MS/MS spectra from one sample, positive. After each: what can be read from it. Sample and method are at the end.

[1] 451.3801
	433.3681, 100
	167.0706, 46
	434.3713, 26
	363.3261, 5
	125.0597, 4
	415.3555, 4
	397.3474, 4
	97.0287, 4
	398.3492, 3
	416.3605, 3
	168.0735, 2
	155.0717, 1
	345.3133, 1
C28H51O4+; most likely C28H50O4 as [M+H]+. No structure assigned. It comes off at 13.7 min.
Peak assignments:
- 125.0597: C7H9O2+
- 167.0706: C9H11O3+
- 363.3261: C24H43O2+
- 433.3681: C28H49O3+

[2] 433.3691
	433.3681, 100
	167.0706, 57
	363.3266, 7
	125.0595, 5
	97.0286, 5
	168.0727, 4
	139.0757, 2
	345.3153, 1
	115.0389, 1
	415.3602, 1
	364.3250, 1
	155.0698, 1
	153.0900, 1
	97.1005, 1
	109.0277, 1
Ion formula probably C28H49O3+. It comes off at 13.7 min.
Peak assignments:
- 97.0286: C5H5O2+
- 125.0595: C7H9O2+
- 167.0706: C9H11O3+
- 363.3266: C24H43O2+
- 433.3681: precursor

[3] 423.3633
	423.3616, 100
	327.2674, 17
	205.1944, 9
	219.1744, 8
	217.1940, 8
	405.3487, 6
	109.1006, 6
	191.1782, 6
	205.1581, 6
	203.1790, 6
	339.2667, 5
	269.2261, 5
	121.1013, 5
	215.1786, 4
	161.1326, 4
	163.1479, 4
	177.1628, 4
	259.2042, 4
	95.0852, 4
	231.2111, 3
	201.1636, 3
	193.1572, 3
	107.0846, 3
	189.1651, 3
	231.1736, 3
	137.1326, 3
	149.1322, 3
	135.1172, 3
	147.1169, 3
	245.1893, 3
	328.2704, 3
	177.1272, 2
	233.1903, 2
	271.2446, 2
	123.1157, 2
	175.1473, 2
Ion formula probably C30H47O+. It comes off at 13.8 min.
Peak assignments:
- 95.0852: C7H11+
- 107.0846: C8H11+
- 109.1006: C8H13+
- 137.1326: C10H17+
- 177.1272: C12H17O+
- 177.1628: C13H21+
- 201.1636: C15H21+
- 203.1790: C15H23+
- 205.1581: C14H21O+
- 205.1944: C15H25+
- 215.1786: C16H23+
- 217.1940: C16H25+
- 219.1744: C15H23O+
- 231.1736: C16H23O+
- 231.2111: C17H27+
- 233.1903: C16H25O+
- 245.1893: C17H25O+
- 259.2042: C18H27O+
- 269.2261: C20H29+
- 327.2674: C23H35O+
- 339.2667: C24H35O+
- 423.3616: precursor

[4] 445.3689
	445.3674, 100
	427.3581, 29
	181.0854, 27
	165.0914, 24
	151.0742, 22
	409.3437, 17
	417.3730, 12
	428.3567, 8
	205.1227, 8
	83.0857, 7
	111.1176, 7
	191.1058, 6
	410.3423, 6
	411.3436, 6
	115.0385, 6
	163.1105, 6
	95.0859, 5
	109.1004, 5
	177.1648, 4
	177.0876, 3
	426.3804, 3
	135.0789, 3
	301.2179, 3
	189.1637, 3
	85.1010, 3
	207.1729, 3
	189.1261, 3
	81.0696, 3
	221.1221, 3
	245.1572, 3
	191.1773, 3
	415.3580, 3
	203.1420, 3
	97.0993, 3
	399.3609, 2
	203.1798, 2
The ion is C29H49O3+. It comes off at 13.8 min.
Peak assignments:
- 81.0696: C6H9+
- 83.0857: C6H11+
- 85.1010: C6H13+
- 95.0859: C7H11+
- 109.1004: C8H13+
- 111.1176: C8H15+
- 115.0385: C5H7O3+
- 165.0914: C10H13O2+
- 181.0854: C10H13O3+
- 189.1637: C14H21+
- 191.1058: C12H15O2+
- 203.1420: C14H19O+
- 203.1798: C15H23+
- 205.1227: C13H17O2+
- 399.3609: C28H47O+
- 415.3580: C28H47O2+
- 417.3730: C28H49O2+
- 427.3581: C29H47O2+
- 445.3674: precursor

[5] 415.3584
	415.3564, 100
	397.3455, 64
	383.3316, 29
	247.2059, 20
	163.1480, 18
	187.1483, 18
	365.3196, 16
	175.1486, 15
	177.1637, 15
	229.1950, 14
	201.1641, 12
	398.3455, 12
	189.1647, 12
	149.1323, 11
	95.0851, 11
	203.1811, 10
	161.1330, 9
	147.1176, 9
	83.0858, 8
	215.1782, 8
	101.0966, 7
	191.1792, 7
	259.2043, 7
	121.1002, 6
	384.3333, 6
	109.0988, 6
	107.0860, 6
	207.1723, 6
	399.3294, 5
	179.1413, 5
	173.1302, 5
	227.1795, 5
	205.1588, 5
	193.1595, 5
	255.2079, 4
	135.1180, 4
The ion is C28H47O2+. It comes off at 13.8 min.
Peak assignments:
- 83.0858: C6H11+
- 95.0851: C7H11+
- 101.0966: C6H13O+
- 107.0860: C8H11+
- 177.1637: C13H21+
- 187.1483: C14H19+
- 189.1647: C14H21+
- 191.1792: C14H23+
- 193.1595: C13H21O+
- 201.1641: C15H21+
- 205.1588: C14H21O+
- 227.1795: C17H23+
- 229.1950: C17H25+
- 247.2059: C17H27O+
- 259.2043: C18H27O+
- 365.3196: C27H41+
- 383.3316: C27H43O+
- 397.3455: C28H45O+
- 415.3564: precursor

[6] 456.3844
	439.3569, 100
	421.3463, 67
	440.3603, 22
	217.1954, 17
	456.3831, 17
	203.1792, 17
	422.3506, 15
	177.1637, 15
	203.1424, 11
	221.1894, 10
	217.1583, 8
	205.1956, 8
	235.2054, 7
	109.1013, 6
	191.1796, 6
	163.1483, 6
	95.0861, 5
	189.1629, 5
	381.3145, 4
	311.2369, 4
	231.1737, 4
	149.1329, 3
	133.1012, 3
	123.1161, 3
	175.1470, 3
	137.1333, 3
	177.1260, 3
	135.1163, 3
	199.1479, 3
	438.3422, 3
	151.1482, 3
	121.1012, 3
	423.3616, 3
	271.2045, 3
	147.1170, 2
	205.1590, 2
The ion is C30H50NO2+. It comes off at 13.9 min.
Peak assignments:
- 95.0861: C7H11+
- 109.1013: C8H13+
- 177.1637: C13H21+
- 189.1629: C14H21+
- 191.1796: C14H23+
- 203.1424: C14H19O+
- 203.1792: C15H23+
- 205.1956: C15H25+
- 217.1583: C15H21O+
- 217.1954: C16H25+
- 221.1894: C15H25O+
- 235.2054: C16H27O+
- 311.2369: C22H31O+
- 381.3145: C27H41O+
- 421.3463: C30H45O+
- 439.3569: C30H47O2+
- 456.3831: precursor

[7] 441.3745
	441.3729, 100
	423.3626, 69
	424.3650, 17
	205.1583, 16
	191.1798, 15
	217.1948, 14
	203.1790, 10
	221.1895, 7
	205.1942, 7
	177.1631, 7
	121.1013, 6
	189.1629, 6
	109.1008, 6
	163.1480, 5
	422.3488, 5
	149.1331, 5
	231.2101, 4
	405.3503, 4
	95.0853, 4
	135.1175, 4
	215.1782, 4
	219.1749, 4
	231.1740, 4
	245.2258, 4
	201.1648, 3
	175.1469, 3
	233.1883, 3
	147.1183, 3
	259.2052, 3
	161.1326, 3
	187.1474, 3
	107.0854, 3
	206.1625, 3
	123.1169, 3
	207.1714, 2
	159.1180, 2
The ion is C30H49O2+. It comes off at 13.9 min.
Peak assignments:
- 95.0853: C7H11+
- 109.1008: C8H13+
- 177.1631: C13H21+
- 187.1474: C14H19+
- 189.1629: C14H21+
- 191.1798: C14H23+
- 201.1648: C15H21+
- 203.1790: C15H23+
- 205.1583: C14H21O+
- 205.1942: C15H25+
- 217.1948: C16H25+
- 219.1749: C15H23O+
- 221.1895: C15H25O+
- 231.1740: C16H23O+
- 231.2101: C17H27+
- 245.2258: C18H29+
- 259.2052: C18H27O+
- 405.3503: C30H45+
- 423.3626: C30H47O+
- 441.3729: precursor

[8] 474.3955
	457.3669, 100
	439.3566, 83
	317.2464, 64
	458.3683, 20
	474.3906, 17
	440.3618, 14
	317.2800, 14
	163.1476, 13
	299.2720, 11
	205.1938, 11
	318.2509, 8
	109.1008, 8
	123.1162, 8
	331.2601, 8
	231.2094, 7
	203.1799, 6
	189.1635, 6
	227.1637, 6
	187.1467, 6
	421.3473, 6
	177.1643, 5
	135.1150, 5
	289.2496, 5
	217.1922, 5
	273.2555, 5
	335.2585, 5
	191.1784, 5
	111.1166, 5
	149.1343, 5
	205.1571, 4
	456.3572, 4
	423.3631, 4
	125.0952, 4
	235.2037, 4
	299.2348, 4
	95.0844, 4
The ion is C30H52NO3+. It comes off at 14.0 min.
Peak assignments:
- 109.1008: C8H13+
- 111.1166: C8H15+
- 125.0952: C8H13O+
- 177.1643: C13H21+
- 189.1635: C14H21+
- 191.1784: C14H23+
- 203.1799: C15H23+
- 227.1637: C13H23O3+
- 299.2720: C22H35+
- 317.2464: C21H33O2+
- 335.2585: C21H35O3+
- 421.3473: C30H45O+
- 439.3566: C30H47O2+
- 457.3669: C30H49O3+
- 474.3906: precursor

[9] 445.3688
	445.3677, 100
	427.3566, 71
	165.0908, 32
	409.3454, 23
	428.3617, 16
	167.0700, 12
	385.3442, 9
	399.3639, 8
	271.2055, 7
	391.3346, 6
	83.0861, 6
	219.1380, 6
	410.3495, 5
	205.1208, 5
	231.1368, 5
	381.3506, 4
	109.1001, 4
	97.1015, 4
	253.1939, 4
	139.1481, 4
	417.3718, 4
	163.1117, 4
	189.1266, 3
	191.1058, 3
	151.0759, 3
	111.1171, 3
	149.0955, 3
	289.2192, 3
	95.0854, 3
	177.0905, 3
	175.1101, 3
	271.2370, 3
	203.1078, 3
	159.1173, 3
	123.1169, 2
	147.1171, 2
The ion is C29H49O3+. It comes off at 14.0 min.
Peak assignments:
- 83.0861: C6H11+
- 95.0854: C7H11+
- 97.1015: C7H13+
- 111.1171: C8H15+
- 139.1481: C10H19+
- 149.0955: C10H13O+
- 151.0759: C9H11O2+
- 163.1117: C11H15O+
- 165.0908: C10H13O2+
- 167.0700: C9H11O3+
- 177.0905: C11H13O2+
- 189.1266: C13H17O+
- 191.1058: C12H15O2+
- 219.1380: C14H19O2+
- 231.1368: C15H19O2+
- 271.2055: C19H27O+
- 381.3506: C28H45+
- 391.3346: C29H43+
- 399.3639: C28H47O+
- 409.3454: C29H45O+
- 417.3718: C28H49O2+
- 427.3566: C29H47O2+
- 445.3677: precursor

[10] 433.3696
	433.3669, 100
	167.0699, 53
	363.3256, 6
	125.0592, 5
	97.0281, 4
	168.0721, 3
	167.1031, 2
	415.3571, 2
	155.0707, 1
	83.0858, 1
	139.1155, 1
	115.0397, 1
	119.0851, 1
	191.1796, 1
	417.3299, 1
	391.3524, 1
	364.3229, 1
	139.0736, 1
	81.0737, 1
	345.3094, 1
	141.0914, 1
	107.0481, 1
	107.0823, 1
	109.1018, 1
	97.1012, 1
Ion formula probably C28H49O3+. It comes off at 14.0 min.
Possible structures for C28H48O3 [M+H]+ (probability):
- 13% Cc1c(C)c2c(c(O)c1O)CCC(C)(CCCC(C)CCCC(C)CCCC(C)C)O2
- 4% CC1=C(C)C2(O)OC(C)(CCCC(C)CCCC(C)CCCC(C)C)CCC2=CC1=O
- 3% COc1cc2c(c(C)c1O)OC(C)(CCCC(C)CCCC(C)CCCC(C)C)CC2
- 80% something else
Peak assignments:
- 97.0281: C5H5O2+
- 125.0592: C7H9O2+
- 167.0699: C9H11O3+
- 363.3256: C24H43O2+
- 433.3669: precursor

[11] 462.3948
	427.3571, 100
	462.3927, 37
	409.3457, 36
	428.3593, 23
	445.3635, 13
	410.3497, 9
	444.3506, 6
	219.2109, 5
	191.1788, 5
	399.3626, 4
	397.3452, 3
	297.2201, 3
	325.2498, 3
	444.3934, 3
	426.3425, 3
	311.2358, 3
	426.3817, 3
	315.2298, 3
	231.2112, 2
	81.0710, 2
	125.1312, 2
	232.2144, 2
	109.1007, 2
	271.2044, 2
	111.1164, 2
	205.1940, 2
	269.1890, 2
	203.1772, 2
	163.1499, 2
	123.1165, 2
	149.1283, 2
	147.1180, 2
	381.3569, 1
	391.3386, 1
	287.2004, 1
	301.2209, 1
C29H52NO3+; most likely C29H48O3 as [M+NH4]+. No structure assigned. It comes off at 14.0 min.
Peak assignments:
- 191.1788: C14H23+
- 219.2109: C16H27+
- 409.3457: C29H45O+
- 427.3571: C29H47O2+
- 462.3927: precursor

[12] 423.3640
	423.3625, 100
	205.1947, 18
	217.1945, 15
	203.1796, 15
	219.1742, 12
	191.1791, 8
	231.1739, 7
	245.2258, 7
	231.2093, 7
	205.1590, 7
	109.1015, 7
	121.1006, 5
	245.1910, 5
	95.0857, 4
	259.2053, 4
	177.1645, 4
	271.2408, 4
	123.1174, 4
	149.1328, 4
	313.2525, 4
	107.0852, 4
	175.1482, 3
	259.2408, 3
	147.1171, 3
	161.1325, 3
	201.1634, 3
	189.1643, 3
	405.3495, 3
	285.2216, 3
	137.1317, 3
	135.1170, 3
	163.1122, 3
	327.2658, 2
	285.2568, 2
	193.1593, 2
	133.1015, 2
The ion is C30H47O+. It comes off at 14.0 min.
Peak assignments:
- 95.0857: C7H11+
- 107.0852: C8H11+
- 109.1015: C8H13+
- 137.1317: C10H17+
- 163.1122: C11H15O+
- 177.1645: C13H21+
- 189.1643: C14H21+
- 191.1791: C14H23+
- 193.1593: C13H21O+
- 201.1634: C15H21+
- 203.1796: C15H23+
- 205.1590: C14H21O+
- 205.1947: C15H25+
- 217.1945: C16H25+
- 219.1742: C15H23O+
- 231.1739: C16H23O+
- 245.1910: C17H25O+
- 245.2258: C18H29+
- 259.2053: C18H27O+
- 259.2408: C19H31+
- 271.2408: C20H31+
- 285.2216: C20H29O+
- 285.2568: C21H33+
- 313.2525: C22H33O+
- 405.3495: C30H45+
- 423.3625: precursor

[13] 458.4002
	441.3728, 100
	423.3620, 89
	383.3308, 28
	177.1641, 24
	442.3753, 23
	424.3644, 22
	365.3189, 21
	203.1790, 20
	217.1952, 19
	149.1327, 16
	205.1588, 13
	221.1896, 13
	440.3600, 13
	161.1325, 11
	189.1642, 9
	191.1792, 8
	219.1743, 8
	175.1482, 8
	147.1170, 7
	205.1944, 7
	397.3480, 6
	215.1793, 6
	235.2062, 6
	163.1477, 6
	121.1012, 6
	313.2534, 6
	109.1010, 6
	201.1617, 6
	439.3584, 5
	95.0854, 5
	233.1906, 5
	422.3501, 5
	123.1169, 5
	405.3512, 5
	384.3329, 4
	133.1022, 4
The ion is C30H52NO2+. It comes off at 14.0 min.
Peak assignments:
- 95.0854: C7H11+
- 109.1010: C8H13+
- 177.1641: C13H21+
- 189.1642: C14H21+
- 191.1792: C14H23+
- 203.1790: C15H23+
- 205.1588: C14H21O+
- 205.1944: C15H25+
- 215.1793: C16H23+
- 217.1952: C16H25+
- 219.1743: C15H23O+
- 221.1896: C15H25O+
- 233.1906: C16H25O+
- 235.2062: C16H27O+
- 313.2534: C22H33O+
- 365.3189: C27H41+
- 383.3308: C27H43O+
- 397.3480: C28H45O+
- 405.3512: C30H45+
- 423.3620: C30H47O+
- 441.3728: C30H49O2+

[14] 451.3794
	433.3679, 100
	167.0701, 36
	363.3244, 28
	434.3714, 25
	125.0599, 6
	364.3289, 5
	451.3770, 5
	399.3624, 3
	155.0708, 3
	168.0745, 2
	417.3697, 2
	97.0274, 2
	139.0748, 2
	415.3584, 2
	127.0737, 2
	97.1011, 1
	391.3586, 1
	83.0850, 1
C28H51O4+; most likely C28H50O4 as [M+H]+. No structure assigned. It comes off at 14.1 min.
Peak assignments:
- 125.0599: C7H9O2+
- 167.0701: C9H11O3+
- 363.3244: C24H43O2+
- 433.3679: C28H49O3+
- 451.3770: precursor

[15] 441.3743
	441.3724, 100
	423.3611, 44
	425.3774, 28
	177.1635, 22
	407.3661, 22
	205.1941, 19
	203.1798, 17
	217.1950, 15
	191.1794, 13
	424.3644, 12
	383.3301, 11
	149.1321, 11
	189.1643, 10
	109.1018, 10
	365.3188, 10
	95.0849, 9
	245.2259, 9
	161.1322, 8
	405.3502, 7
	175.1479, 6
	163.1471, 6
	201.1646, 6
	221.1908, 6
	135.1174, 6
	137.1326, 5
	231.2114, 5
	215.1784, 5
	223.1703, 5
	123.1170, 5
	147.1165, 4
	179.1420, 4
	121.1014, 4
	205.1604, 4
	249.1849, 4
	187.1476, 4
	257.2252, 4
The ion is C30H49O2+. It comes off at 14.1 min.
Peak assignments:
- 95.0849: C7H11+
- 109.1018: C8H13+
- 137.1326: C10H17+
- 177.1635: C13H21+
- 187.1476: C14H19+
- 189.1643: C14H21+
- 191.1794: C14H23+
- 201.1646: C15H21+
- 203.1798: C15H23+
- 205.1941: C15H25+
- 215.1784: C16H23+
- 217.1950: C16H25+
- 221.1908: C15H25O+
- 223.1703: C14H23O2+
- 231.2114: C17H27+
- 245.2259: C18H29+
- 249.1849: C16H25O2+
- 257.2252: C19H29+
- 365.3188: C27H41+
- 383.3301: C27H43O+
- 405.3502: C30H45+
- 423.3611: C30H47O+
- 441.3724: precursor

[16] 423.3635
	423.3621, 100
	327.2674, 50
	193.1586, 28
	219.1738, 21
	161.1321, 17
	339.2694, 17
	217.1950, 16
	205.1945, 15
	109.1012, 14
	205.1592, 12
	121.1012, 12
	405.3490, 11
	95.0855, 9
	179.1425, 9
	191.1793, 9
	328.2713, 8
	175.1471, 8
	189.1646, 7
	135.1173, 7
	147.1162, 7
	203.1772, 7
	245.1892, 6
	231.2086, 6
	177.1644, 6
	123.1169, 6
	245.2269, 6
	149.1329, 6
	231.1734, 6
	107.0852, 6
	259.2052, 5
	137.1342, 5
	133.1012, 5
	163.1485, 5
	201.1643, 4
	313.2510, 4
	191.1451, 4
Ion formula probably C30H47O+. It comes off at 14.1 min.
Peak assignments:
- 95.0855: C7H11+
- 107.0852: C8H11+
- 109.1012: C8H13+
- 177.1644: C13H21+
- 179.1425: C12H19O+
- 189.1646: C14H21+
- 191.1793: C14H23+
- 193.1586: C13H21O+
- 201.1643: C15H21+
- 205.1592: C14H21O+
- 205.1945: C15H25+
- 217.1950: C16H25+
- 219.1738: C15H23O+
- 231.1734: C16H23O+
- 245.1892: C17H25O+
- 245.2269: C18H29+
- 259.2052: C18H27O+
- 313.2510: C22H33O+
- 327.2674: C23H35O+
- 339.2694: C24H35O+
- 423.3621: precursor

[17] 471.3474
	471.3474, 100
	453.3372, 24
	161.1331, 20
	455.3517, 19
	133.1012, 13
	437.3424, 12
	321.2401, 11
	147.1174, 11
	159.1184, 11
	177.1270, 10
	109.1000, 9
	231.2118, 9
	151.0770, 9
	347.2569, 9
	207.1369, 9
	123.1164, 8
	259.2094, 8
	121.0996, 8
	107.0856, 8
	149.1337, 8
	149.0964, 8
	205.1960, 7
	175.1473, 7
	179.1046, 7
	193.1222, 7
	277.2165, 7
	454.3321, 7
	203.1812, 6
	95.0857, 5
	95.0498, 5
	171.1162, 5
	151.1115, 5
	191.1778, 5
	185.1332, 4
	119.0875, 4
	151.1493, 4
The ion is C30H47O4+. It comes off at 14.1 min.
Peak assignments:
- 95.0498: C6H7O+
- 95.0857: C7H11+
- 107.0856: C8H11+
- 149.0964: C10H13O+
- 151.1115: C10H15O+
- 171.1162: C13H15+
- 177.1270: C12H17O+
- 185.1332: C14H17+
- 193.1222: C12H17O2+
- 205.1960: C15H25+
- 207.1369: C13H19O2+
- 231.2118: C17H27+
- 277.2165: C18H29O2+
- 347.2569: C22H35O3+
- 453.3372: C30H45O3+
- 471.3474: precursor

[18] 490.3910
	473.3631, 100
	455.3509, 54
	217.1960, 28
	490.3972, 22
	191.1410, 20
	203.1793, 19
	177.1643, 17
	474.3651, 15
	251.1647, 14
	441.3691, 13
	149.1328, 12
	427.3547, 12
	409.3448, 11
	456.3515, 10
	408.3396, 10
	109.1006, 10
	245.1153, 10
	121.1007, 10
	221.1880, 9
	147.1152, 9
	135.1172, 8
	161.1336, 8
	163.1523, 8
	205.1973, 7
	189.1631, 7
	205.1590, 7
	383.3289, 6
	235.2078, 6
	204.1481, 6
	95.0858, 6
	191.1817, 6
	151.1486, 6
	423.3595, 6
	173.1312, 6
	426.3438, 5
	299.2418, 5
C30H52NO4+; most likely C30H48O4 as [M+NH4]+. No structure assigned. It comes off at 14.2 min.
Peak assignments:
- 95.0858: C7H11+
- 109.1006: C8H13+
- 151.1486: C11H19+
- 177.1643: C13H21+
- 189.1631: C14H21+
- 203.1793: C15H23+
- 205.1590: C14H21O+
- 217.1960: C16H25+
- 251.1647: C15H23O3+
- 383.3289: C27H43O+
- 408.3396: C29H44O+•
- 409.3448: C29H45O+
- 427.3547: C29H47O2+
- 455.3509: C30H47O3+
- 473.3631: C30H49O4+

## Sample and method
Source given for the study: eudicotyledons
Mass spectrometer: Maxis II q-TOF
Preparation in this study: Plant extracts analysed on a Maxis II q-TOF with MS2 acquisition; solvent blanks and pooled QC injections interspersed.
Title: Various plant parts
Tags: Euphorbia, LC-MS
Repository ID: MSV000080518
